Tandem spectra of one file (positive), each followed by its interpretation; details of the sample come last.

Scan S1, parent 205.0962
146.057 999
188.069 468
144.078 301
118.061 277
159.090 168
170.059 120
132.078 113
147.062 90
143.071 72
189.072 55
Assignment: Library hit: Tryptophan; C11H12N2O2; [M+H]+; NC(Cc1c[nH]c2ccccc12)C(=O)O. RT = 102 s.
Peaks:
- 170.059: C11H8NO+ (H2O + NH3 lost)
- 188.069: C11H10NO2+ (NH3 lost)

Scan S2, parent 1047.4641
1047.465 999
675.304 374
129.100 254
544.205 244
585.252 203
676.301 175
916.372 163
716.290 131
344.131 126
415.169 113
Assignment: Unknown. RT = 227 s

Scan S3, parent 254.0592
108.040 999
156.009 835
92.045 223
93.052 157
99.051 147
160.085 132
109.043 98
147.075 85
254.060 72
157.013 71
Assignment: C10H12N3O3S+; most likely C10H11N3O3S as [M+H]+. No structure assigned. Likely class: Benzene and substituted derivatives. Confidence 0.97. RT = 232 s

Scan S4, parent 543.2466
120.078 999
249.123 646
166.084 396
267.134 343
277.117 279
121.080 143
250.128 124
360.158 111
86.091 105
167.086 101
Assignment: C27H35N4O8+; most likely C27H34N4O8 as [M+H]+. No structure assigned. Confidence 0.97. RT = 232 s.
Possible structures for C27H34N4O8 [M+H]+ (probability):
- CC(O)C(NC(=O)C(CCC(=O)O)NC(=O)C(N)Cc1ccccc1)C(=O)NC(Cc1ccccc1)C(=O)O (in silico) 0.16
- something else 0.84
Peaks:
- 249.123: C13H17N2O3+
- 267.134: C13H19N2O4+
- 277.117: C14H17N2O4+
- 360.158: C23H22NO3+

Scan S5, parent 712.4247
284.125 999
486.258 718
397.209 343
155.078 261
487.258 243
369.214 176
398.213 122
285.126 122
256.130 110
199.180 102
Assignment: C33H58N7O10+; most likely C33H57N7O10 as [M+H]+. No structure assigned. Confidence 0.92. RT = 243 s.
Peaks:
- 199.180: C11H23N2O+
- 397.209: C18H29N4O6+
- 486.258: C21H36N5O8+

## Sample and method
Sample origin: Homo sapiens
Instrument: maXis
Extract: ethyl acetate and methanol
Method: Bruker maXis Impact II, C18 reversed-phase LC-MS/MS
Material: sputum
Clinical group: cystic fibrosis
Data set: Longitudinal CF Sputum Samples
Tags: Cystic Fibrosis
